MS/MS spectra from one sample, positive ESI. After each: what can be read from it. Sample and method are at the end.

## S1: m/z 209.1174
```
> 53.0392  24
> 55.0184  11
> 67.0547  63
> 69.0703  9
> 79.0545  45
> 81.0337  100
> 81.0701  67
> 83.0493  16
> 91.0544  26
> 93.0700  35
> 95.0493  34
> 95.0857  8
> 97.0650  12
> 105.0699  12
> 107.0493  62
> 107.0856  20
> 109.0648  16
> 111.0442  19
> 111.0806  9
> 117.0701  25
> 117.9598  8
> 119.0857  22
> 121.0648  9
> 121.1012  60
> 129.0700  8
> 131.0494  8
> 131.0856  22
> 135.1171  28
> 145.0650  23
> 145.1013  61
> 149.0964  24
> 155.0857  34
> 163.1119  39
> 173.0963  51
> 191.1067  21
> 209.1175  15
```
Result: The ion is C12H17O3+. RT = 6.1 min.
Peak assignments: 209.1175 C12H17O3+ precursor; 191.1067 C12H15O2+ (H2O lost); 173.0963 C12H13O+ (2 H2O lost); 163.1119 C11H15O+ (CH2O2 lost); 155.0857 C12H11+ (3 H2O lost); 149.0964 C10H13O+ (C2H4O2 lost); 145.1013 C11H13+ (CH2O2 + H2O lost); 145.0650 C10H9O+ (C2H8O2 lost); 135.1171 C10H15+ (C2H2O3 lost); 131.0856 C10H11+ (C2H6O3 lost); 131.0494 C9H7O+ (C3H10O2 lost); 129.0700 C10H9+ (C2H8O3 lost); 121.0648 C8H9O+ (C4H8O2 lost); 119.0857 C9H11+ (C3H6O3 lost); 117.0701 C9H9+ (C3H8O3 lost); 111.0806 C7H11O+ (C5H6O2 lost); 111.0442 C6H7O2+ (C6H10O lost); 109.0648 C7H9O+; 107.0856 C8H11+; 107.0493 C7H7O+; 105.0699 C8H9+; 97.0650 C6H9O+; 95.0857 C7H11+; 95.0493 C6H7O+; 93.0700 C7H9+; 91.0544 C7H7+; 83.0493 C5H7O+; 81.0701 C6H9+; 81.0337 C5H5O+; 79.0545 C6H7+; 69.0703 C5H9+; 67.0547 C5H7+; 55.0184 C3H3O+; 53.0392 C4H5+

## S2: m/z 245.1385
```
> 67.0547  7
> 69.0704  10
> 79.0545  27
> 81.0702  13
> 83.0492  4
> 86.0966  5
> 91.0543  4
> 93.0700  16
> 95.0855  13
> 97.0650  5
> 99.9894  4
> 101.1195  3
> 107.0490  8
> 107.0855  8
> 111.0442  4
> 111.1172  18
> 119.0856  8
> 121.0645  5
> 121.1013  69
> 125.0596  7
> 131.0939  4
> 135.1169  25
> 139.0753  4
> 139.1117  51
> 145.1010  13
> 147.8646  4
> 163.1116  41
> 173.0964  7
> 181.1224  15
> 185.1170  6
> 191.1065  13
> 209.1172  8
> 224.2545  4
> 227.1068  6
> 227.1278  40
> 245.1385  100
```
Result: Ion C12H21O5+, likely [M+H]+ of C12H20O5; structure open. RT = 6.1 min.
Peak assignments: 245.1385 C12H21O5+ precursor; 227.1278 C12H19O4+ (H2O lost); 209.1172 C12H17O3+ (2 H2O lost); 191.1065 C12H15O2+ (3 H2O lost); 185.1170 C10H17O3+ (C2H4O2 lost); 181.1224 C11H17O2+ (CH2O2 + H2O lost); 173.0964 C12H13O+ (H8O4 lost); 163.1116 C11H15O+ (CH6O4 lost); 145.1010 C11H13+; 139.1117 C9H15O+; 139.0753 C8H11O2+; 135.1169 C10H15+; 125.0596 C7H9O2+; 121.0645 C8H9O+; 119.0856 C9H11+; 111.1172 C8H15+; 111.0442 C6H7O2+; 107.0855 C8H11+; 107.0490 C7H7O+; 97.0650 C6H9O+; 95.0855 C7H11+; 93.0700 C7H9+; 91.0543 C7H7+; 83.0492 C5H7O+; 81.0702 C6H9+; 79.0545 C6H7+; 69.0704 C5H9+; 67.0547 C5H7+
Ranked candidates for C12H20O5 [M+H]+: Pandangolide 1a, CC1CCCCCC(O)C(=O)C(O)CC(=O)O1 0.09; 6-[5-(carboxymethyl)oxolan-2-yl]hexanoic acid, O=C(O)CCCCCC1CCC(CC(=O)O)O1 0.05; O=C(O)CCCCCCCC1OC(=O)CC1O 0.03; none of these 0.83

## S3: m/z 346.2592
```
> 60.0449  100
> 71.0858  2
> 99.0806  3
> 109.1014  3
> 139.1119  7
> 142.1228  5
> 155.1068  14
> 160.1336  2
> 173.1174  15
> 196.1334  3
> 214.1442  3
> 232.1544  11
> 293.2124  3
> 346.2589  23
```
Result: Level 4: C18H36NO5+. RT = 6.1 min.
Peak assignments: 346.2589 C18H36NO5+ precursor; 232.1544 C11H22NO4+; 173.1174 C9H17O3+; 155.1068 C9H15O2+; 142.1228 C8H16NO+; 139.1119 C9H15O+; 60.0449 C2H6NO+

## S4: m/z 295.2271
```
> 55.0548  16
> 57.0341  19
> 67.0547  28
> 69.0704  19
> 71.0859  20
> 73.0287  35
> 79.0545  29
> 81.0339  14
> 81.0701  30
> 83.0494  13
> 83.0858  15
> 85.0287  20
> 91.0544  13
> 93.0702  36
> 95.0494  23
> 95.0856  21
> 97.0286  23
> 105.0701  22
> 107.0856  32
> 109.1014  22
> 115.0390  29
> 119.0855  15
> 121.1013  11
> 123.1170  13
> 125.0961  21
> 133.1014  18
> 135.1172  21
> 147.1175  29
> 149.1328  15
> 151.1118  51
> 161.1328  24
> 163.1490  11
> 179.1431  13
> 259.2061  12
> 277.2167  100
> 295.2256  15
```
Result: Ion C18H31O3+, likely [M+H]+ of C18H30O3; structure open. RT = 6.3 min.
Peak assignments: 295.2256 C18H31O3+ precursor; 277.2167 C18H29O2+ (H2O lost); 259.2061 C18H27O+ (2 H2O lost); 179.1431 C12H19O+; 163.1490 C12H19+; 161.1328 C12H17+; 151.1118 C10H15O+; 149.1328 C11H17+; 147.1175 C11H15+; 135.1172 C10H15+; 133.1014 C10H13+; 125.0961 C8H13O+; 123.1170 C9H15+; 119.0855 C9H11+; 115.0390 C5H7O3+; 109.1014 C8H13+; 107.0856 C8H11+; 105.0701 C8H9+; 97.0286 C5H5O2+; 95.0856 C7H11+; 95.0494 C6H7O+; 93.0702 C7H9+; 91.0544 C7H7+; 85.0287 C4H5O2+; 83.0858 C6H11+; 83.0494 C5H7O+; 81.0701 C6H9+; 81.0339 C5H5O+; 79.0545 C6H7+; 73.0287 C3H5O2+; 71.0859 C5H11+; 69.0704 C5H9+; 67.0547 C5H7+; 57.0341 C3H5O+; 55.0548 C4H7+

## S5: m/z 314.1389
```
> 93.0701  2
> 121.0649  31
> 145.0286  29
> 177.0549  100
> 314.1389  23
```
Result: Putatively feruloyltyramine (C18H19NO4, [M+H]+): COc1cc(C=CC(=O)NCCc2ccc(O)cc2)ccc1O. RT = 6.3 min.
Peak assignments: 314.1389 C18H20NO4+ precursor; 177.0549 C10H9O3+ feruloyl acylium; 145.0286 C9H5O2+; 121.0649 C8H9O+ (*CCc1ccc(O)cc1); 93.0701 C7H9+

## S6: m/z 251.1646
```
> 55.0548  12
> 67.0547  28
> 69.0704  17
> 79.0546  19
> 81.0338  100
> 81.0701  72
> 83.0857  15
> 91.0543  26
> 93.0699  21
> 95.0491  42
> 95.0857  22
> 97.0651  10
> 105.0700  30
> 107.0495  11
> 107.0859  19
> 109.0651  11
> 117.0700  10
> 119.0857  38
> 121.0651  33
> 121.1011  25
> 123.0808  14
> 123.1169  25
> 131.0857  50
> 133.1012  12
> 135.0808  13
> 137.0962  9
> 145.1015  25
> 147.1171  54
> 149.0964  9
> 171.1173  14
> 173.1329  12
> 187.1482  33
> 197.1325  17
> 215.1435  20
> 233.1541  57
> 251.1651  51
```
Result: The ion is C15H23O3+. RT = 6.4 min.
Peak assignments: 251.1651 C15H23O3+ precursor; 233.1541 C15H21O2+ (H2O lost); 215.1435 C15H19O+ (2 H2O lost); 197.1325 C15H17+ (3 H2O lost); 187.1482 C14H19+ (CH2O2 + H2O lost); 173.1329 C13H17+ (C2H6O3 lost); 171.1173 C13H15+ (C2H8O3 lost); 149.0964 C10H13O+; 147.1171 C11H15+; 145.1015 C11H13+; 137.0962 C9H13O+; 135.0808 C9H11O+; 133.1012 C10H13+; 131.0857 C10H11+; 123.1169 C9H15+; 123.0808 C8H11O+; 121.0651 C8H9O+; 119.0857 C9H11+; 117.0700 C9H9+; 109.0651 C7H9O+; 107.0859 C8H11+; 107.0495 C7H7O+; 105.0700 C8H9+; 97.0651 C6H9O+; 95.0857 C7H11+; 95.0491 C6H7O+; 93.0699 C7H9+; 91.0543 C7H7+; 83.0857 C6H11+; 81.0701 C6H9+; 81.0338 C5H5O+; 79.0546 C6H7+; 69.0704 C5H9+; 67.0547 C5H7+; 55.0548 C4H7+

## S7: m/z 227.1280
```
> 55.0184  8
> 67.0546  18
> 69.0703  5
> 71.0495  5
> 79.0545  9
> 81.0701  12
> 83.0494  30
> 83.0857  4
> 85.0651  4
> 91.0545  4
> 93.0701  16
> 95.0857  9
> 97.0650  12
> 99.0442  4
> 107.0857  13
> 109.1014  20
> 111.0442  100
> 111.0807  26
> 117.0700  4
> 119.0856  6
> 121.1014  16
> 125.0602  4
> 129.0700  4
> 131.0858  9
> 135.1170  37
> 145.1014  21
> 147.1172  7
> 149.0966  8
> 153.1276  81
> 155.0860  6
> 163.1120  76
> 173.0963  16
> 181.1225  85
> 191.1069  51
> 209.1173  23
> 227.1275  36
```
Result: The ion is C12H19O4+. RT = 6.4 min.
Peak assignments: 227.1275 C12H19O4+ precursor; 209.1173 C12H17O3+ (H2O lost); 191.1069 C12H15O2+ (2 H2O lost); 181.1225 C11H17O2+ (CH2O2 lost); 173.0963 C12H13O+ (3 H2O lost); 163.1120 C11H15O+ (CH2O2 + H2O lost); 155.0860 C12H11+ (H8O4 lost); 153.1276 C10H17O+ (C2H2O3 lost); 149.0966 C10H13O+ (C2H6O3 lost); 147.1172 C11H15+ (CH4O4 lost); 145.1014 C11H13+ (CH6O4 lost); 135.1170 C10H15+ (C2H4O4 lost); 131.0858 C10H11+ (C2H8O4 lost); 125.0602 C7H9O2+; 119.0856 C9H11+; 111.0807 C7H11O+; 111.0442 C6H7O2+; 109.1014 C8H13+; 107.0857 C8H11+; 97.0650 C6H9O+; 95.0857 C7H11+; 93.0701 C7H9+; 91.0545 C7H7+; 85.0651 C5H9O+; 83.0494 C5H7O+; 81.0701 C6H9+; 79.0545 C6H7+; 71.0495 C4H7O+; 69.0703 C5H9+; 67.0546 C5H7+; 55.0184 C3H3O+

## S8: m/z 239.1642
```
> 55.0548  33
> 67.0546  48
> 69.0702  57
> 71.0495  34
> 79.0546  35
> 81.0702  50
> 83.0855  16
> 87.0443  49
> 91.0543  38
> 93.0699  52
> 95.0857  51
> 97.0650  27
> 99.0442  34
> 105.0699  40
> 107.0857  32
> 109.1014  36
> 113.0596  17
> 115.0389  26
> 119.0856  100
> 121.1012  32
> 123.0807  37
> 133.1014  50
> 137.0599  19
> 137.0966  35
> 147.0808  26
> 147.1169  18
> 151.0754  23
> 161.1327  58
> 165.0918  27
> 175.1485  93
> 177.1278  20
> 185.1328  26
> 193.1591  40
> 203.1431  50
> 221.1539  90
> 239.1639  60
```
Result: The ion is C14H23O3+. RT = 6.4 min.
Peak assignments: 239.1639 C14H23O3+ precursor; 221.1539 C14H21O2+ (H2O lost); 203.1431 C14H19O+ (2 H2O lost); 193.1591 C13H21O+ (CH2O2 lost); 185.1328 C14H17+ (3 H2O lost); 177.1278 C12H17O+ (C2H6O2 lost); 175.1485 C13H19+ (CH2O2 + H2O lost); 165.0918 C10H13O2+ (C4H10O lost); 161.1327 C12H17+ (C2H6O3 lost); 151.0754 C9H11O2+ (C5H12O lost); 147.1169 C11H15+ (C3H8O3 lost); 137.0966 C9H13O+; 137.0599 C8H9O2+; 133.1014 C10H13+; 123.0807 C8H11O+; 119.0856 C9H11+; 115.0389 C5H7O3+; 113.0596 C6H9O2+; 109.1014 C8H13+; 107.0857 C8H11+; 105.0699 C8H9+; 99.0442 C5H7O2+; 97.0650 C6H9O+; 95.0857 C7H11+; 93.0699 C7H9+; 91.0543 C7H7+; 87.0443 C4H7O2+; 83.0855 C6H11+; 81.0702 C6H9+; 79.0546 C6H7+; 71.0495 C4H7O+; 69.0702 C5H9+; 67.0546 C5H7+; 55.0548 C4H7+

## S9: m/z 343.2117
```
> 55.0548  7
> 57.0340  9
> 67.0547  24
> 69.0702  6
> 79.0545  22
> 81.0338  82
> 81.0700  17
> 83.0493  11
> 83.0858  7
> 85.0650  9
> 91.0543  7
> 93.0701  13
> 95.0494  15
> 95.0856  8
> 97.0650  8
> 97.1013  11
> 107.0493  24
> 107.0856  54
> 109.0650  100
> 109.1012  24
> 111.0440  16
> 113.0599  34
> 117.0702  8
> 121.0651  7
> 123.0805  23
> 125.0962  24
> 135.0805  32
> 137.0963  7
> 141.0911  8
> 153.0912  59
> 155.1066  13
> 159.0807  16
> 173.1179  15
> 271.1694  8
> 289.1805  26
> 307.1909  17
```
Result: The ion is C18H31O6+. RT = 6.5 min.
Peak assignments: 307.1909 C18H27O4+ (2 H2O lost); 289.1805 C18H25O3+ (3 H2O lost); 271.1694 C18H23O2+ (H8O4 lost); 173.1179 C9H17O3+; 159.0807 C11H11O+; 155.1066 C9H15O2+; 153.0912 C9H13O2+; 141.0911 C8H13O2+; 137.0963 C9H13O+; 135.0805 C9H11O+; 125.0962 C8H13O+; 123.0805 C8H11O+; 121.0651 C8H9O+; 117.0702 C9H9+; 113.0599 C6H9O2+; 111.0440 C6H7O2+; 109.1012 C8H13+; 109.0650 C7H9O+; 107.0856 C8H11+; 107.0493 C7H7O+; 97.1013 C7H13+; 97.0650 C6H9O+; 95.0856 C7H11+; 95.0494 C6H7O+; 93.0701 C7H9+; 91.0543 C7H7+; 85.0650 C5H9O+; 83.0858 C6H11+; 83.0493 C5H7O+; 81.0700 C6H9+; 81.0338 C5H5O+; 79.0545 C6H7+; 69.0702 C5H9+; 67.0547 C5H7+; 57.0340 C3H5O+; 55.0548 C4H7+

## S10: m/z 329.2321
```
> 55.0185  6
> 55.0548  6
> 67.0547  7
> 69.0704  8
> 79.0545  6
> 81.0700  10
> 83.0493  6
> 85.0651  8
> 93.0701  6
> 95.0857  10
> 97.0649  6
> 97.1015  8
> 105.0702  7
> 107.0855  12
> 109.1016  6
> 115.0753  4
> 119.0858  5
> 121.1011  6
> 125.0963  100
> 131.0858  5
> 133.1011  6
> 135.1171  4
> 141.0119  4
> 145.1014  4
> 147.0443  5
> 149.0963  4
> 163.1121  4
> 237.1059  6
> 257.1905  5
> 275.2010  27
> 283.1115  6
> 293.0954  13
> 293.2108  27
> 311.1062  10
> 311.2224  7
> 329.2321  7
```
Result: The ion is C18H33O5+. RT = 6.5 min.
Peak assignments: 329.2321 C18H33O5+ precursor; 311.2224 C18H31O4+ (H2O lost); 293.2108 C18H29O3+ (2 H2O lost); 275.2010 C18H27O2+ (3 H2O lost); 257.1905 C18H25O+ (H8O4 lost); 163.1121 C11H15O+; 149.0963 C10H13O+; 147.0443 C9H7O2+; 145.1014 C11H13+; 133.1011 C10H13+; 131.0858 C10H11+; 125.0963 C8H13O+; 119.0858 C9H11+; 115.0753 C6H11O2+; 109.1016 C8H13+; 107.0855 C8H11+; 105.0702 C8H9+; 97.1015 C7H13+; 97.0649 C6H9O+; 95.0857 C7H11+; 93.0701 C7H9+; 85.0651 C5H9O+; 83.0493 C5H7O+; 81.0700 C6H9+; 79.0545 C6H7+; 69.0704 C5H9+; 67.0547 C5H7+; 55.0548 C4H7+; 55.0185 C3H3O+

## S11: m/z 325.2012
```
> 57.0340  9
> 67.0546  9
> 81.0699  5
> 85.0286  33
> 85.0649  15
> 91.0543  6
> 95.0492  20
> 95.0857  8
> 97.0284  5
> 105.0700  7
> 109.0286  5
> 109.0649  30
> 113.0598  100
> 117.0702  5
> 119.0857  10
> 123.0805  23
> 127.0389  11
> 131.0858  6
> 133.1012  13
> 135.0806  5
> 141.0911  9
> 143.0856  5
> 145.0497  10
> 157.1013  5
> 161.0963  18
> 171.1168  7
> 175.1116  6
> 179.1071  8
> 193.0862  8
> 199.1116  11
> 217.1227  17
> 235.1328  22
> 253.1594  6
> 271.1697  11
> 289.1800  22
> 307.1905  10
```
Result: The ion is C18H29O5+. RT = 6.6 min.
Peak assignments: 307.1905 C18H27O4+ (H2O lost); 289.1800 C18H25O3+ (2 H2O lost); 271.1697 C18H23O2+ (3 H2O lost); 253.1594 C18H21O+ (H8O4 lost); 235.1328 C14H19O3+ (C4H10O2 lost); 193.0862 C11H13O3+; 179.1071 C11H15O2+; 175.1116 C12H15O+; 171.1168 C13H15+; 161.0963 C11H13O+; 157.1013 C12H13+; 145.0497 C6H9O4+; 143.0856 C11H11+; 141.0911 C8H13O2+; 135.0806 C9H11O+; 133.1012 C10H13+; 131.0858 C10H11+; 127.0389 C6H7O3+; 123.0805 C8H11O+; 119.0857 C9H11+; 117.0702 C9H9+; 113.0598 C6H9O2+; 109.0649 C7H9O+; 109.0286 C6H5O2+; 105.0700 C8H9+; 97.0284 C5H5O2+; 95.0857 C7H11+; 95.0492 C6H7O+; 91.0543 C7H7+; 85.0649 C5H9O+; 85.0286 C4H5O2+; 81.0699 C6H9+; 67.0546 C5H7+; 57.0340 C3H5O+

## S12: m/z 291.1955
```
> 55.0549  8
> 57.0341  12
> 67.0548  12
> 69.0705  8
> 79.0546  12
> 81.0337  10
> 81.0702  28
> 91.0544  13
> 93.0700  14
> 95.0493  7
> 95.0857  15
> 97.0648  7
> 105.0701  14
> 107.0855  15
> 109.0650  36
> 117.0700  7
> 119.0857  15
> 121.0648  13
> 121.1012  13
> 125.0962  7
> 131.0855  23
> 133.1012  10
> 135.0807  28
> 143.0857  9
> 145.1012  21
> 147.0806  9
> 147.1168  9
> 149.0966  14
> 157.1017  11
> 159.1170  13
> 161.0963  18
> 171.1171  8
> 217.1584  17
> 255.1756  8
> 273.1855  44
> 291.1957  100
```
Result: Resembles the [M+H-H2O]+ spectrum of FA 18:3;O2 (m/z 293.2111); the precursor differs by -H2. Ion formula C18H27O3+. Treat the relationship as a lead only. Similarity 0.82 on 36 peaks. RT = 6.6 min.
Peak assignments: 291.1957 C18H27O3+ precursor; 273.1855 C18H25O2+ (H2O lost); 161.0963 C11H13O+; 159.1170 C12H15+; 157.1017 C12H13+; 149.0966 C10H13O+; 147.1168 C11H15+; 147.0806 C10H11O+; 145.1012 C11H13+; 143.0857 C11H11+; 135.0807 C9H11O+; 133.1012 C10H13+; 131.0855 C10H11+; 125.0962 C8H13O+; 121.0648 C8H9O+; 119.0857 C9H11+; 117.0700 C9H9+; 109.0650 C7H9O+; 107.0855 C8H11+; 105.0701 C8H9+; 97.0648 C6H9O+; 95.0857 C7H11+; 95.0493 C6H7O+; 93.0700 C7H9+; 91.0544 C7H7+; 81.0702 C6H9+; 81.0337 C5H5O+; 79.0546 C6H7+; 69.0705 C5H9+; 67.0548 C5H7+; 57.0341 C3H5O+; 55.0549 C4H7+

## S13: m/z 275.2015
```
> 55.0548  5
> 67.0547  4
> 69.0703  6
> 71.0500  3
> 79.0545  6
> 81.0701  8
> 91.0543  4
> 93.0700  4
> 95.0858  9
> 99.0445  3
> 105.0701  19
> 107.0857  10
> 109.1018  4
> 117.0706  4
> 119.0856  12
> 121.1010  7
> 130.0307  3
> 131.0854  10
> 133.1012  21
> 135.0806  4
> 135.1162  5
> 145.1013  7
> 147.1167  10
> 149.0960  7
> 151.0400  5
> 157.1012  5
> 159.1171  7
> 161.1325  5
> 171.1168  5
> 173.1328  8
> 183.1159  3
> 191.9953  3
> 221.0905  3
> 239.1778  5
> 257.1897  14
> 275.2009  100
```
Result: The ion is C18H27O2+. Likely class: Fatty Acyls. RT = 6.7 min.
Peak assignments: 275.2009 C18H27O2+ precursor; 257.1897 C18H25O+ (H2O lost); 173.1328 C13H17+; 171.1168 C13H15+; 161.1325 C12H17+; 159.1171 C12H15+; 157.1012 C12H13+; 149.0960 C10H13O+; 147.1167 C11H15+; 145.1013 C11H13+; 135.1162 C10H15+; 135.0806 C9H11O+; 133.1012 C10H13+; 131.0854 C10H11+; 119.0856 C9H11+; 117.0706 C9H9+; 109.1018 C8H13+; 107.0857 C8H11+; 105.0701 C8H9+; 99.0445 C5H7O2+; 95.0858 C7H11+; 93.0700 C7H9+; 91.0543 C7H7+; 81.0701 C6H9+; 79.0545 C6H7+; 71.0500 C4H7O+; 69.0703 C5H9+; 67.0547 C5H7+; 55.0548 C4H7+

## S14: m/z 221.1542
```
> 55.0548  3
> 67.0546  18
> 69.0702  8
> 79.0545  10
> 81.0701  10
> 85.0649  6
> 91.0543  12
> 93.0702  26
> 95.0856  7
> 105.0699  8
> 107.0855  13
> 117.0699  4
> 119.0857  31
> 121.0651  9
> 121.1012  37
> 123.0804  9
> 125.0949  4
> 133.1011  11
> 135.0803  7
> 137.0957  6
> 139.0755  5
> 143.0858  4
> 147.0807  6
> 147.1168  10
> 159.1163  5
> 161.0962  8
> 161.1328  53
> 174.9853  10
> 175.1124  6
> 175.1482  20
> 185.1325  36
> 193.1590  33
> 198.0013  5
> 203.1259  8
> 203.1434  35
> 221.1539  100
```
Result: The ion is C14H21O2+. RT = 6.7 min.
Peak assignments: 221.1539 C14H21O2+ precursor; 203.1434 C14H19O+ (H2O lost); 193.1590 C13H21O+ (CO lost); 185.1325 C14H17+ (2 H2O lost); 175.1482 C13H19+ (CH2O2 lost); 175.1124 C12H15O+ (C2H6O lost); 161.1328 C12H17+ (C2H4O2 lost); 161.0962 C11H13O+ (C3H8O lost); 159.1163 C12H15+ (C2H6O2 lost); 147.1168 C11H15+ (C3H6O2 lost); 147.0807 C10H11O+ (C4H10O lost); 143.0858 C11H11+ (C3H10O2 lost); 139.0755 C8H11O2+ (C6H10 lost); 137.0957 C9H13O+ (C5H8O lost); 135.0803 C9H11O+ (C5H10O lost); 133.1011 C10H13+ (C4H8O2 lost); 123.0804 C8H11O+ (C6H10O lost); 121.0651 C8H9O+; 119.0857 C9H11+; 117.0699 C9H9+; 107.0855 C8H11+; 105.0699 C8H9+; 95.0856 C7H11+; 93.0702 C7H9+; 91.0543 C7H7+; 85.0649 C5H9O+; 81.0701 C6H9+; 79.0545 C6H7+; 69.0702 C5H9+; 67.0546 C5H7+; 55.0548 C4H7+

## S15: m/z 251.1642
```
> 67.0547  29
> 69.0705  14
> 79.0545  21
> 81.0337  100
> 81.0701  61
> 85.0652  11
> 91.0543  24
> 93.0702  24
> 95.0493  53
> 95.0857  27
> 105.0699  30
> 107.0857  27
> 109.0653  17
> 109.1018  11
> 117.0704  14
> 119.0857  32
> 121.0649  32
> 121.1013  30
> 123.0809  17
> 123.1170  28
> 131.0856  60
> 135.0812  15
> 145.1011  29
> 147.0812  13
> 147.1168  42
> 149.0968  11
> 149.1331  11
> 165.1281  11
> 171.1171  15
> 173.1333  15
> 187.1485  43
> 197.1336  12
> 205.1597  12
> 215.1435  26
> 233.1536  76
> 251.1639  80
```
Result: The ion is C15H23O3+. RT = 6.7 min.
Peak assignments: 251.1639 C15H23O3+ precursor; 233.1536 C15H21O2+ (H2O lost); 215.1435 C15H19O+ (2 H2O lost); 205.1597 C14H21O+ (CH2O2 lost); 197.1336 C15H17+ (3 H2O lost); 187.1485 C14H19+ (CH2O2 + H2O lost); 173.1333 C13H17+ (C2H6O3 lost); 171.1171 C13H15+ (C2H8O3 lost); 165.1281 C11H17O+ (C4H6O2 lost); 149.1331 C11H17+; 149.0968 C10H13O+; 147.1168 C11H15+; 147.0812 C10H11O+; 145.1011 C11H13+; 135.0812 C9H11O+; 131.0856 C10H11+; 123.1170 C9H15+; 123.0809 C8H11O+; 121.0649 C8H9O+; 119.0857 C9H11+; 117.0704 C9H9+; 109.1018 C8H13+; 109.0653 C7H9O+; 107.0857 C8H11+; 105.0699 C8H9+; 95.0857 C7H11+; 95.0493 C6H7O+; 93.0702 C7H9+; 91.0543 C7H7+; 85.0652 C5H9O+; 81.0701 C6H9+; 81.0337 C5H5O+; 79.0545 C6H7+; 69.0705 C5H9+; 67.0547 C5H7+

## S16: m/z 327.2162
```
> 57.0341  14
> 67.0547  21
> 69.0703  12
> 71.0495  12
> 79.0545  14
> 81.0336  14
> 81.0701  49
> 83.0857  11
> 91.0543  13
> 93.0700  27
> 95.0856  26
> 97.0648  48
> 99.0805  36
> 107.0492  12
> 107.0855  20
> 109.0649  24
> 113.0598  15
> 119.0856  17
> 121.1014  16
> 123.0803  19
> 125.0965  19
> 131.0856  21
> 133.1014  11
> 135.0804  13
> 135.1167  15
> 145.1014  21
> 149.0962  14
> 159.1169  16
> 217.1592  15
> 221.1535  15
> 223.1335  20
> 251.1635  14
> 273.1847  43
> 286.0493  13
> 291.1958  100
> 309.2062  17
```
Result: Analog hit: FA 18:2;O3 | [M+H-H2O]+ | delta +15.9949 | +O. That gives C18H31O5+. Likely change: an extra oxygen (hydroxylated or oxidized form). The formula is firmer than the structure. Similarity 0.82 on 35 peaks. RT = 6.7 min.
Peak assignments: 309.2062 C18H29O4+ (H2O lost); 291.1958 C18H27O3+ (2 H2O lost); 273.1847 C18H25O2+ (3 H2O lost); 159.1169 C12H15+; 149.0962 C10H13O+; 145.1014 C11H13+; 135.1167 C10H15+; 135.0804 C9H11O+; 133.1014 C10H13+; 131.0856 C10H11+; 125.0965 C8H13O+; 123.0803 C8H11O+; 119.0856 C9H11+; 113.0598 C6H9O2+; 109.0649 C7H9O+; 107.0855 C8H11+; 107.0492 C7H7O+; 99.0805 C6H11O+; 97.0648 C6H9O+; 95.0856 C7H11+; 93.0700 C7H9+; 91.0543 C7H7+; 83.0857 C6H11+; 81.0701 C6H9+; 79.0545 C6H7+; 71.0495 C4H7O+; 69.0703 C5H9+; 67.0547 C5H7+

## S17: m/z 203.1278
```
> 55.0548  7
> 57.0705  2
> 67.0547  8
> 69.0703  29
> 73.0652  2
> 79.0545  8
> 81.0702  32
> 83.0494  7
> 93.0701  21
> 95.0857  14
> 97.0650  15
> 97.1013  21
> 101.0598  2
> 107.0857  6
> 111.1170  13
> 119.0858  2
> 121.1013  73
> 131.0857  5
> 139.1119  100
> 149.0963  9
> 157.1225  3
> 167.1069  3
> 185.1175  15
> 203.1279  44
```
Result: [M+H]+, C10H18O4, O=C(O)CCCCCCCCC(=O)O, Sebacic acid [level 2]. (Lipids and lipid-like molecules / Fatty Acyls). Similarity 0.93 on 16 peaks. RT = 6.8 min.
Peak assignments: 203.1279 C10H19O4+ precursor; 149.0963 C10H13O+ (3 H2O lost); 139.1119 C9H15O+ (CH2O2 + H2O lost); 131.0857 C10H11+ (H8O4 lost); 111.1170 C8H15+ (C2H4O4 lost); 107.0857 C8H11+ (C2H8O4 lost); 97.1013 C7H13+; 97.0650 C6H9O+; 95.0857 C7H11+; 93.0701 C7H9+; 83.0494 C5H7O+; 81.0702 C6H9+; 79.0545 C6H7+; 69.0703 C5H9+; 67.0547 C5H7+; 55.0548 C4H7+

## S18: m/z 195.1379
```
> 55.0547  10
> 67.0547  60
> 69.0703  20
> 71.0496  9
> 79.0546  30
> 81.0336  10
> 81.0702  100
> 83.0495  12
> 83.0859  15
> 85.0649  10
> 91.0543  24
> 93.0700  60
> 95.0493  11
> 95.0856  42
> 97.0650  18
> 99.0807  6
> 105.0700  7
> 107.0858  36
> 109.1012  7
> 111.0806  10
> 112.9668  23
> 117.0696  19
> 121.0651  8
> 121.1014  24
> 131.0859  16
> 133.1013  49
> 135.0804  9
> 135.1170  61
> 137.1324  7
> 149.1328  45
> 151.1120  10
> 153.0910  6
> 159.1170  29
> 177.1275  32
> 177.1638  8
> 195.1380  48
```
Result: The ion is C12H19O2+. RT = 6.8 min.
Peak assignments: 195.1380 C12H19O2+ precursor; 177.1275 C12H17O+ (H2O lost); 159.1170 C12H15+ (2 H2O lost); 153.0910 C9H13O2+ (C3H6 lost); 151.1120 C10H15O+ (C2H4O lost); 149.1328 C11H17+ (CH2O2 lost); 137.1324 C10H17+ (C2H2O2 lost); 135.1170 C10H15+ (C2H4O2 lost); 135.0804 C9H11O+ (C3H8O lost); 133.1013 C10H13+ (C2H6O2 lost); 131.0859 C10H11+ (C2H8O2 lost); 121.0651 C8H9O+ (C4H10O lost); 117.0696 C9H9+ (C3H10O2 lost); 111.0806 C7H11O+ (C5H8O lost); 109.1012 C8H13+ (C4H6O2 lost); 107.0858 C8H11+ (C4H8O2 lost); 105.0700 C8H9+ (C4H10O2 lost); 99.0807 C6H11O+ (C6H8O lost); 97.0650 C6H9O+ (C6H10O lost); 95.0856 C7H11+; 95.0493 C6H7O+; 93.0700 C7H9+; 91.0543 C7H7+; 85.0649 C5H9O+; 83.0859 C6H11+; 83.0495 C5H7O+; 81.0702 C6H9+; 81.0336 C5H5O+; 79.0546 C6H7+; 71.0496 C4H7O+; 69.0703 C5H9+; 67.0547 C5H7+; 55.0547 C4H7+

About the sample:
Acquired on: Q Exactive
Study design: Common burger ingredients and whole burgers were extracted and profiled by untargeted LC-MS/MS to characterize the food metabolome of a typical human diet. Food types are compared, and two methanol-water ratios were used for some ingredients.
Material: Tomato
Method: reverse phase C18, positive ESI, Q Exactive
Extract: methanol-water 1:1
Title: Burger ingredients common human diet
MassIVE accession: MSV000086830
